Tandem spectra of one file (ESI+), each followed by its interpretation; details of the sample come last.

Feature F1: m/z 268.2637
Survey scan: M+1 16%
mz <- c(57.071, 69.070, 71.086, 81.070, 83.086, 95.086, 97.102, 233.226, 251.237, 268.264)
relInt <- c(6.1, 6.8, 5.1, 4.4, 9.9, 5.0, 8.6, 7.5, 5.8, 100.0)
ion <- c("C4H9+", "C5H9+", "C5H11+", "C6H9+", "C6H11+", "C7H11+", "C7H13+", "C17H29+ (H2O + NH3 lost)", "C17H31O+ (NH3 lost)", "C17H34NO+ (precursor)")
Assignment: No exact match. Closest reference: FA 18:1 amide ([M+H]+ 282.2791), shifted by -14.0157 (-CH2). Formula C17H33NO, [M+H]+. Suggests one CH2 fewer (demethylated form or lower homolog). RT = 4.3 min

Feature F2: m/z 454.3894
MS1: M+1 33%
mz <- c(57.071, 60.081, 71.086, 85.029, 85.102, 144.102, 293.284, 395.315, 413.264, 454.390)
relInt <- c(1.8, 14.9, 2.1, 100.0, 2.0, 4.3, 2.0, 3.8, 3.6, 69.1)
ion <- c(NA, "C3H10N+", NA, "C4H5O2+", NA, "C7H14NO2+", NA, NA, NA, "C27H52NO4+ (precursor)")
Assignment: acylcarnitine; CAR 20:1; C27H51NO4; [M+H]+. Double-bond position and branching are not determined. RT = 4.3 min

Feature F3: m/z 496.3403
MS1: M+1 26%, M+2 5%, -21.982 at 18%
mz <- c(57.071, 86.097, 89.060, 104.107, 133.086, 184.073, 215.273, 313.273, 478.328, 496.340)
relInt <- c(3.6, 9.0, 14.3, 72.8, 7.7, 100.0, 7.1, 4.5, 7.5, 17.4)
ion <- c(NA, "C5H12N+", NA, "C5H14NO+", NA, "C5H15NO4P+", NA, "C19H37O3+", NA, "C24H51NO7P+ (precursor)")
Assignment: LPC 16:0, C24H50NO7P, [M+H]+; lysophosphatidylcholine by its class-specific fragments. RT = 4.3 min

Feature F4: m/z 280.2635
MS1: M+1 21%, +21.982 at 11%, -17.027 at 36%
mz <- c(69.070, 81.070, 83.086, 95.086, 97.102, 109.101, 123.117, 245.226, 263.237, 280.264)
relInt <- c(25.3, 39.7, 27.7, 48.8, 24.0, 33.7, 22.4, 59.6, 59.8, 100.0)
ion <- c("C5H9+", "C6H9+", "C6H11+", "C7H11+", "C7H13+", "C8H13+", "C9H15+", "C18H29+ (H2O + NH3 lost)", "C18H31O+ (NH3 lost)", "C18H34NO+ (precursor)")
Assignment: Composition C18H34NO+; not identified further. Class: Fatty Acyls. May be an in-source fragment. (p = 1.00). RT = 4.3 min

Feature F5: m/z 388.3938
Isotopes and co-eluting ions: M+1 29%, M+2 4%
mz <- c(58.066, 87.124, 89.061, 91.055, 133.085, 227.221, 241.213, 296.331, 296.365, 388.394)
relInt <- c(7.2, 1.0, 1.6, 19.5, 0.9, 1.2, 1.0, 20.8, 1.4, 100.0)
ion <- c("C3H8N+", NA, NA, "C7H7+", NA, NA, NA, "C20H42N+ (C7H8 lost)", NA, "C27H50N+ (precursor)")
Assignment: [M]+ of C27H50N: N-Benzyldimethylstearyl ammonium, CCCCCCCCCCCCCCCCCC[N+](C)(C)Cc1ccccc1, or an isomer much like it. Class: Benzene and substituted derivatives. (p = 0.95). RT = 4.3 min.
Chance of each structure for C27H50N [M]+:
- N-Benzyldimethylstearyl ammonium, CCCCCCCCCCCCCCCCCC[N+](C)(C)Cc1ccccc1 (0.95)
- other (0.05)

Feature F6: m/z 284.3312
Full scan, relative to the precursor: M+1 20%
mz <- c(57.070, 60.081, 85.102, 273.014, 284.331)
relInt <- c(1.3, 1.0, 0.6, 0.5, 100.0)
ion <- c("C4H9+", "C3H10N+", "C6H13+", NA, "C19H42N+ (precursor)")
Assignment: Composition C19H42N+; not identified further. Class: Organonitrogen compounds. (p = 1.00). RT = 4.3 min

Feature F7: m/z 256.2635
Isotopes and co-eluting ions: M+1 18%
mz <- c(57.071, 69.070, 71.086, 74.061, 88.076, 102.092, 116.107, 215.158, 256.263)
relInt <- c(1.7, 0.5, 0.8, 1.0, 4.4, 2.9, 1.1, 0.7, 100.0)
ion <- c("C4H9+", "C5H9+", "C5H11+", "C3H8NO+", "C4H10NO+", "C5H12NO+", "C6H14NO+", NA, "C16H34NO+ (precursor)")
Assignment: C16H33NO, seen as [M+H]+. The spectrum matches Palmitamide, CCCCCCCCCCCCCCCC(N)=O (MSI level 2). Shorthand FA 16:0 amide. Chain isomers are possible. Compound class: Lipids and lipid-like molecules / Fatty Acyls. RT = 4.4 min

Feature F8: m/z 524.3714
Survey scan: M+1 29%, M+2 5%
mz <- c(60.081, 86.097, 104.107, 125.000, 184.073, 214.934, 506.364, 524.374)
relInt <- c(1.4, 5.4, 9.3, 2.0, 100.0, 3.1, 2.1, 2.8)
ion <- c(NA, "C5H12N+", "C5H14NO+", NA, "C5H15NO4P+", NA, NA, "C26H55NO7P+ (precursor)")
Assignment: Fragments are those of a lysophosphatidylcholine. Mass fits LPC 18:0, C26H54NO7P, as [M+H]+. RT = 4.4 min

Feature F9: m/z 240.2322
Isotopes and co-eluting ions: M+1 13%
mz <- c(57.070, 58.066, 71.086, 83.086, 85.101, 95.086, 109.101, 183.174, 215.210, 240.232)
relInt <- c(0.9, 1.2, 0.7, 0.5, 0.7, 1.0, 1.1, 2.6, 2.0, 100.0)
ion <- c("C4H9+", "C3H8N+", "C5H11+", "C6H11+", "C6H13+", "C7H11+", "C8H13+", "C12H23O+ (C3H7N lost)", NA, "C15H30NO+ (precursor)")
Assignment: Composition C15H30NO+; not identified further. (p = 1.00). RT = 4.4 min.
Chance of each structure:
- Lauric isopropanolamide, CCCCCCCCCCCC(=O)NCC(C)O as [M+H-H2O]+ (0.15)
- N-cyclopropyldodecanamide, CCCCCCCCCCCC(=O)NC1CC1 as [M+H]+ (0.04)
- N-(3-hydroxypropyl)dodecanamide, CCCCCCCCCCCC(=O)NCCCO as [M+H-H2O]+ (0.04)
- other (0.77)

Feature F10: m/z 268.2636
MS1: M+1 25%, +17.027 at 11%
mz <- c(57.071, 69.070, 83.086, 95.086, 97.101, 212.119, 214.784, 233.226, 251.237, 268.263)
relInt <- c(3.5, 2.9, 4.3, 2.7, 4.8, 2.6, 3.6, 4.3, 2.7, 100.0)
ion <- c("C4H9+", "C5H9+", "C6H11+", "C7H11+", "C7H13+", NA, NA, "C17H29+ (H2O + NH3 lost)", "C17H31O+ (NH3 lost)", "C17H34NO+ (precursor)")
Assignment: Composition C17H34NO+; not identified further. Class: Fatty Acyls. (p = 1.00). RT = 4.4 min

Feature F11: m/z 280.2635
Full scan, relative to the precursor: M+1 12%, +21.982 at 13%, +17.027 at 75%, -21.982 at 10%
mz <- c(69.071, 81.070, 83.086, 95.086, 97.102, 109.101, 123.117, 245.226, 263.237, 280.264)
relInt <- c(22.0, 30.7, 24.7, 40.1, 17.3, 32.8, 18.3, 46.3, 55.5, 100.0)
ion <- c("C5H9+", "C6H9+", "C6H11+", "C7H11+", "C7H13+", "C8H13+", "C9H15+", "C18H29+ (H2O + NH3 lost)", "C18H31O+ (NH3 lost)", "C18H34NO+ (precursor)")
Assignment: Composition C18H34NO+; not identified further. Class: Fatty Acyls. May be an in-source fragment. (p = 1.00). RT = 4.5 min

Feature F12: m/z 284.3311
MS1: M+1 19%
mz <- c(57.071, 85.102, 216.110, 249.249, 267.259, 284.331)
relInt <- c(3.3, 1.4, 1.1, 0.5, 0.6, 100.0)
ion <- c("C4H9+", "C6H13+", NA, NA, NA, "C19H42N+ (precursor)")
Assignment: Composition C19H42N+; not identified further. Class: Organonitrogen compounds. (p = 0.98). RT = 4.5 min.
Chance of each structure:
- N-Methyloctadecylamine, CCCCCCCCCCCCCCCCCCNC as [M+H]+ (0.07)
- cetrimonium, CCCCCCCCCCCCCCCC[N+](C)(C)C as [M]+ (0.05)
- nonadecan-1-amine, CCCCCCCCCCCCCCCCCCCN as [M+H]+ (0.04)
- other (0.84)

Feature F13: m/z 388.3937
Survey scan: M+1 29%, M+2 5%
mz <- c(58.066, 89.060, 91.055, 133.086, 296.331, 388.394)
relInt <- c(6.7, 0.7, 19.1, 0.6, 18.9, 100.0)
ion <- c("C3H8N+", NA, "C7H7+", NA, "C20H42N+ (C7H8 lost)", "C27H50N+ (precursor)")
Assignment: Composition C27H50N+; not identified further. Class: Benzene and substituted derivatives. (p = 1.00). RT = 4.5 min

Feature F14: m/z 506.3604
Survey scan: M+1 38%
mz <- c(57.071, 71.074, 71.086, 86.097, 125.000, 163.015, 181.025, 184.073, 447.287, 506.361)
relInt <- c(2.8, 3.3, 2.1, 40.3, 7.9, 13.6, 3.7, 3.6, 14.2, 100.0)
ion <- c("C4H9+", NA, "C5H11+", "C5H12N+", "C2H6O4P+", "C5H8O4P+", NA, NA, "C23H44O6P+ (C3H9N lost)", "C26H53NO6P+ (precursor)")
Assignment: Composition C26H53NO6P+; not identified further. Class: Glycerophospholipids. (p = 1.00). RT = 4.6 min

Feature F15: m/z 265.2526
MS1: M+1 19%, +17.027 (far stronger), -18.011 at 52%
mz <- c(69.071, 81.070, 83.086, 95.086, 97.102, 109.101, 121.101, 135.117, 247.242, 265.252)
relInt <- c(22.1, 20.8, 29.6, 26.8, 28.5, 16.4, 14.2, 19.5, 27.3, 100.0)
ion <- c("C5H9+", "C6H9+", "C6H11+", "C7H11+", "C7H13+", "C8H13+", "C9H13+", "C10H15+", "C18H31+ (H2O lost)", "C18H33O+ (precursor)")
Assignment: Composition C18H33O+; not identified further. Class: Fatty Acyls. (p = 1.00). RT = 4.6 min

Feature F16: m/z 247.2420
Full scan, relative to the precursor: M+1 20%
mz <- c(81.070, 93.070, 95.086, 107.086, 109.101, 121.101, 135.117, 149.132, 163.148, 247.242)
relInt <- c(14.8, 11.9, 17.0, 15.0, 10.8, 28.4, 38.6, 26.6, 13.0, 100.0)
ion <- c("C6H9+", "C7H9+", "C7H11+", "C8H11+", "C8H13+", "C9H13+", "C10H15+", "C11H17+ (C7H14 lost)", "C12H19+ (C6H12 lost)", "C18H31+ (precursor)")
Assignment: Composition C18H31+; not identified further. (p = 1.00). RT = 4.6 min

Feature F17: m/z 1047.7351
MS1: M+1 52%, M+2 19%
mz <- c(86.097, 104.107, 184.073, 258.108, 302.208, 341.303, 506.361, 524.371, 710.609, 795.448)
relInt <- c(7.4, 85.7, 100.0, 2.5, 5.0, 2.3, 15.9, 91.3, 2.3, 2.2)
ion <- c("C5H12N+", "C5H14NO+", "C5H15NO4P+", NA, NA, NA, "C26H53NO6P+", NA, NA, NA)
Assignment: Composition C52H109N2O14P2+; not identified further. Class: Glycerophospholipids. (p = 0.99). RT = 4.6 min

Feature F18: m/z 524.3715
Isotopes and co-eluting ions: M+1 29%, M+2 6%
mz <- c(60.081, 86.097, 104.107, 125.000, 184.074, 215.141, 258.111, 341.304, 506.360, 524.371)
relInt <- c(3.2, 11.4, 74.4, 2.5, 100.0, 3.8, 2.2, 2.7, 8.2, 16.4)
ion <- c(NA, "C5H12N+", "C5H14NO+", NA, "C5H15NO4P+", NA, NA, NA, "C26H53NO6P+ (H2O lost)", "C26H55NO7P+ (precursor)")
Assignment: Level 3: LPC 18:0 | C26H54NO7P | [M+H]+. The spectrum gives chain length, not branching or attachment site. RT = 4.6 min

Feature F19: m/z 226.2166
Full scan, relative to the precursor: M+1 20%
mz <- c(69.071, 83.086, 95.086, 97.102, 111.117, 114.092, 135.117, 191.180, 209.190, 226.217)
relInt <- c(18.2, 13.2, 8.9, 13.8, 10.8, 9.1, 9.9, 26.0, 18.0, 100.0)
ion <- c("C5H9+", "C6H11+", "C7H11+", "C7H13+", "C8H15+", "C6H12NO+", NA, "C14H23+ (H2O + NH3 lost)", "C14H25O+ (NH3 lost)", "C14H28NO+ (precursor)")
Assignment: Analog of FA 18:1 amide; mass difference -56.0626, -C4H8. Formula C14H27NO, [M+H]+. Suggests C4H8 fewer (shorter chain). RT = 4.6 min

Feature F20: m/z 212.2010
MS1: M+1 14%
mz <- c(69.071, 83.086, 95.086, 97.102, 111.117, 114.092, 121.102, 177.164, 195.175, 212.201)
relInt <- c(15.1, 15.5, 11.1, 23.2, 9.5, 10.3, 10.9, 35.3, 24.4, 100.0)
ion <- c("C5H9+", "C6H11+", "C7H11+", "C7H13+", "C8H15+", "C6H12NO+ (C7H14 lost)", NA, "C13H21+ (H2O + NH3 lost)", "C13H23O+ (NH3 lost)", "C13H26NO+ (precursor)")
Assignment: Composition C13H26NO+; not identified further. (p = 1.00). RT = 4.6 min

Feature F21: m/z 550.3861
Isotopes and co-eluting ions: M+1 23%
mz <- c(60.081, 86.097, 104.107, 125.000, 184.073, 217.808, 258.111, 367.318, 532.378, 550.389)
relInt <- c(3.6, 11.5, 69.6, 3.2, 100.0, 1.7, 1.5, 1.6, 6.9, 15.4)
ion <- c(NA, "C5H12N+", "C5H14NO+", NA, "C5H15NO4P+", NA, NA, NA, "C28H55NO6P+ (H2O lost)", "C28H57NO7P+ (precursor)")
Assignment: [M+H]+ of LPC 20:1, C28H56NO7P (rule-based lipid annotation). RT = 4.7 min

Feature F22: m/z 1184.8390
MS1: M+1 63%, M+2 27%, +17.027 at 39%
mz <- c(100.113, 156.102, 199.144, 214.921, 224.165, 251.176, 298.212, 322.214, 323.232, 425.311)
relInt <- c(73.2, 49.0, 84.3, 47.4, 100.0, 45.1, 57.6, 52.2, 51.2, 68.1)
ion <- c("C6H14N+", "C8H14NO2+", NA, NA, "C13H22NO2+", "C14H23N2O2+", NA, "C17H28N3O3+", "C14H27N8O+", NA)
Assignment: Composition C62H110N11O11+; not identified further. (p = 0.92). RT = 4.7 min

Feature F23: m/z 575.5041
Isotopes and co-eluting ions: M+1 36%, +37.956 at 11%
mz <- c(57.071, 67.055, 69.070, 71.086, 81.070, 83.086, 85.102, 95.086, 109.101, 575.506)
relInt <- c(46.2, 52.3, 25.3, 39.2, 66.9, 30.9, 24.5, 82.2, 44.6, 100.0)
ion <- c("C4H9+", "C5H7+", "C5H9+", "C5H11+", "C6H9+", "C6H11+", "C6H13+", "C7H11+", "C8H13+", "C37H67O4+ (precursor)")
Assignment: Composition C37H67O4+; not identified further. Class: Glycerolipids. (p = 1.00). RT = 4.7 min

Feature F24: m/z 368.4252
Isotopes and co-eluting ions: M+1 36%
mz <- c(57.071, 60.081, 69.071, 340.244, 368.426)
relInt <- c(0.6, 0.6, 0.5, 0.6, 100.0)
ion <- c("C4H9+", "C3H10N+", "C5H9+", NA, "C25H54N+ (precursor)")
Assignment: Composition C25H54N+; not identified further. Class: Organonitrogen compounds. (p = 0.92). RT = 4.7 min.
Chance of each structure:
- docosyl(trimethyl)azanium, CCCCCCCCCCCCCCCCCCCCCC[N+](C)(C)C as [M]+ (0.30)
- methyltrioctylammonium, CCCCCCCC[N+](C)(CCCCCCCC)CCCCCCCC as [M]+ (0.17)
- N,3-diethyl-N-methylicosan-3-amine, CCCCCCCCCCCCCCCCCC(CC)(CC)N(C)CC as [M+H]+ (0.07)
- other (0.46)

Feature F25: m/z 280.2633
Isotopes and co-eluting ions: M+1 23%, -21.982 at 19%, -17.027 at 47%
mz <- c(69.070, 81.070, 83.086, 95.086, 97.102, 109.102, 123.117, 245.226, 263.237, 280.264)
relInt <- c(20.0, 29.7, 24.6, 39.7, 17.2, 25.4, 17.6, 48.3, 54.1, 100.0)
ion <- c("C5H9+", "C6H9+", "C6H11+", "C7H11+", "C7H13+", "C8H13+", "C9H15+", "C18H29+ (H2O + NH3 lost)", "C18H31O+ (NH3 lost)", "C18H34NO+ (precursor)")
Assignment: Composition C18H34NO+; not identified further. (p = 0.96). RT = 4.7 min

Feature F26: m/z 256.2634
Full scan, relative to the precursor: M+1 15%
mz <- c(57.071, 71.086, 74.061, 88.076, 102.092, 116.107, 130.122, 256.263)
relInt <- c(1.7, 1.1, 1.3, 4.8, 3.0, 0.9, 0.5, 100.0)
ion <- c("C4H9+", "C5H11+", "C3H8NO+", "C4H10NO+", "C5H12NO+", "C6H14NO+", "C7H16NO+", "C16H34NO+ (precursor)")
Assignment: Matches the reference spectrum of Palmitamide. Formula C16H33NO, ion [M+H]+, structure C(CCCCC)CCCCCCCCCC(N)=O. The spectrum does not place double bonds or branches. Class: Lipids and lipid-like molecules / Fatty Acyls. RT = 4.8 min

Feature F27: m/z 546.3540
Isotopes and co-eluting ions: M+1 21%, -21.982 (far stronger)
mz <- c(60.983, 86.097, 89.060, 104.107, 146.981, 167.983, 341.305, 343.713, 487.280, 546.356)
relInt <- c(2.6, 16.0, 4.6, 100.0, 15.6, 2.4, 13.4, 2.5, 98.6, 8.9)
ion <- c(NA, "C5H12N+", NA, "C5H14NO+", "C2H5NaO4P+", NA, "C21H41O3+", NA, "C23H45NaO7P+ (C3H9N lost)", "C26H54NNaO7P+ (precursor)")
Assignment: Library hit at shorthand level: LPC 18:0 | C26H54NO7P | [M+Na]+. Belongs to lysophosphatidylcholine. RT = 4.9 min

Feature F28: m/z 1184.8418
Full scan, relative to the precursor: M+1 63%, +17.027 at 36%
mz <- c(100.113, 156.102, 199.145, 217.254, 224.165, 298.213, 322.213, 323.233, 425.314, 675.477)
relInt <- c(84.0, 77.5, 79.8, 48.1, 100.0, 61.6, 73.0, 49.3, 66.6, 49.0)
ion <- c("C6H14N+", "C8H14NO2+", "C10H19N2O2+", NA, "C13H22NO2+", "C15H28N3O3+", "C17H28N3O3+", NA, NA, NA)
Assignment: Composition C62H110N11O11+; not identified further. (p = 0.92). RT = 4.9 min

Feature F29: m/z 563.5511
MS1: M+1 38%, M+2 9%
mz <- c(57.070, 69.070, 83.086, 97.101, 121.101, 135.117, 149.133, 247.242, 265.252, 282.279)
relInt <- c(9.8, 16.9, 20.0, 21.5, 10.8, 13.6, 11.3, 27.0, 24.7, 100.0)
ion <- c("C4H9+", "C5H9+", "C6H11+", "C7H13+", "C9H13+", "C10H15+", "C11H17+", "C18H31+", NA, "C18H36NO+")
Assignment: Composition C36H71N2O2+; not identified further. Class: Fatty Acyls. (p = 1.00). RT = 4.9 min

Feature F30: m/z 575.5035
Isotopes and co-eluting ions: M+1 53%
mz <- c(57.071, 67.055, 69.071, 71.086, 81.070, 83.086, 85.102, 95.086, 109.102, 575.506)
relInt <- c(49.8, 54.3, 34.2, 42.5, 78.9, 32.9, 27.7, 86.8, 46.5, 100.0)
ion <- c("C4H9+", "C5H7+", "C5H9+", "C5H11+", "C6H9+", "C6H11+", "C6H13+", "C7H11+", "C8H13+", "C37H67O4+ (precursor)")
Assignment: Composition C37H67O4+; not identified further. Class: Glycerolipids. (p = 1.00). RT = 4.9 min

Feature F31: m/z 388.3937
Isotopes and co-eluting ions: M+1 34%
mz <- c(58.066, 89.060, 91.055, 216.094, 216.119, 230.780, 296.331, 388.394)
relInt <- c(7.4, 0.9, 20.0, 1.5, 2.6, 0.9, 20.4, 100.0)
ion <- c("C3H8N+", NA, "C7H7+", NA, NA, NA, "C20H42N+ (C7H8 lost)", "C27H50N+ (precursor)")
Assignment: Composition C27H50N+; not identified further. Class: Benzene and substituted derivatives. (p = 1.00). RT = 4.9 min

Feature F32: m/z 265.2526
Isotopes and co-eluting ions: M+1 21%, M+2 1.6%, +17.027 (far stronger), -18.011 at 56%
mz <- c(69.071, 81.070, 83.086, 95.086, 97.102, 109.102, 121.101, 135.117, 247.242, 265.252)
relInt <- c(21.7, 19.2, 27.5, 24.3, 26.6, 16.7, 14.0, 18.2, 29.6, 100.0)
ion <- c("C5H9+", "C6H9+", "C6H11+", "C7H11+", "C7H13+", "C8H13+", "C9H13+", "C10H15+", "C18H31+ (H2O lost)", "C18H33O+ (precursor)")
Assignment: Composition C18H33O+; not identified further. Class: Fatty Acyls. (p = 1.00). RT = 5.0 min

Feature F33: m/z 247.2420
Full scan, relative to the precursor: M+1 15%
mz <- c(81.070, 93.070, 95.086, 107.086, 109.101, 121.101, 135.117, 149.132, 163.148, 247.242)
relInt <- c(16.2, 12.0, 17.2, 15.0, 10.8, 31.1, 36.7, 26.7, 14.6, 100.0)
ion <- c("C6H9+", "C7H9+", "C7H11+", "C8H11+", "C8H13+", "C9H13+", "C10H15+", "C11H17+ (C7H14 lost)", "C12H19+ (C6H12 lost)", "C18H31+ (precursor)")
Assignment: Composition C18H31+; not identified further. (p = 1.00). RT = 5.0 min

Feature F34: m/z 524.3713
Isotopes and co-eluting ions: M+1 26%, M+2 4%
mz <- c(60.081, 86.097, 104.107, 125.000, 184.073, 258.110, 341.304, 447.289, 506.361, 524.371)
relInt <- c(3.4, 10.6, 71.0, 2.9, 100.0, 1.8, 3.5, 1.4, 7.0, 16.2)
ion <- c(NA, "C5H12N+", "C5H14NO+", NA, "C5H15NO4P+", NA, NA, NA, "C26H53NO6P+ (H2O lost)", "C26H55NO7P+ (precursor)")
Assignment: Fragments are those of a lysophosphatidylcholine. Mass fits LPC 18:0, C26H54NO7P, as [M+H]+. Branching and the place of the chain on the backbone are not determined. RT = 5.0 min

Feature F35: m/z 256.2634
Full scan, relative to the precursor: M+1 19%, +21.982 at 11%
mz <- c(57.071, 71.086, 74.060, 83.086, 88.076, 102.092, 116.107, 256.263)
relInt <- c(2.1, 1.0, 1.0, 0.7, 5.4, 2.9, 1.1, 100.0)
ion <- c("C4H9+", "C5H11+", "C3H8NO+", "C6H11+", "C4H10NO+", "C5H12NO+", "C6H14NO+", "C16H34NO+ (precursor)")
Assignment: [M+H]+ of Palmitamide (C16H33NO); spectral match. CCCCCCCCCCCCCCCC(N)=O Chain, branch and double-bond positions are not determined. (Fatty Acyls). RT = 5.0 min

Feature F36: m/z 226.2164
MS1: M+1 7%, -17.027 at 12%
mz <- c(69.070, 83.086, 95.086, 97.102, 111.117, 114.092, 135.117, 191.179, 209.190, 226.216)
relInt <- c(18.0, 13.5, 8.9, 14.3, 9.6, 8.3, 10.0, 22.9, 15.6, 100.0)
ion <- c("C5H9+", "C6H11+", "C7H11+", "C7H13+", "C8H15+", "C6H12NO+", NA, "C14H23+ (H2O + NH3 lost)", "C14H25O+ (NH3 lost)", "C14H28NO+ (precursor)")
Assignment: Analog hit: FA 18:1 amide | [M+H]+ | delta -56.0626 | -C4H8. That gives C14H27NO ([M+H]+). Reads as C4H8 fewer (shorter chain). RT = 5.0 min

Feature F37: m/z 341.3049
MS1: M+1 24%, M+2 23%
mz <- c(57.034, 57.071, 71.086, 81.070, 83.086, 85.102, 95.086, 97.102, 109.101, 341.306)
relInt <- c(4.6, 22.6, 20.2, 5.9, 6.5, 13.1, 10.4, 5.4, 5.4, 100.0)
ion <- c("C3H5O+", "C4H9+", "C5H11+", "C6H9+", "C6H11+", "C6H13+", "C7H11+", "C7H13+", "C8H13+", "C21H41O3+ (precursor)")
Assignment: [M+H-H2O]+ of MG 18:0, C21H42O4. (p = 0.91). RT = 5.0 min

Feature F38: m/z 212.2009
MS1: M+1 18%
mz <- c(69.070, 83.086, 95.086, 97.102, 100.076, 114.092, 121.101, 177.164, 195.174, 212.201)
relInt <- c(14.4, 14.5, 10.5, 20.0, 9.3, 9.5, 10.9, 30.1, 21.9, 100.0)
ion <- c("C5H9+", "C6H11+", "C7H11+", "C7H13+", "C5H10NO+", "C6H12NO+ (C7H14 lost)", NA, "C13H21+ (H2O + NH3 lost)", "C13H23O+ (NH3 lost)", "C13H26NO+ (precursor)")
Assignment: Composition C13H26NO+; not identified further. (p = 1.00). RT = 5.0 min

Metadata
Species: Mus musculus
Instrument: Thermo Q Exactive HF-X Orbitrap
Genotype: wild type
Method: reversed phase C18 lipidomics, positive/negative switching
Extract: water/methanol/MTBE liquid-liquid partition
Material: liver
Strain: C57BL/6J
Sample metadata: chromatography: Reversed phase; Acquity BEH C18 (100 x 2.1mm, 1.7um)
Project: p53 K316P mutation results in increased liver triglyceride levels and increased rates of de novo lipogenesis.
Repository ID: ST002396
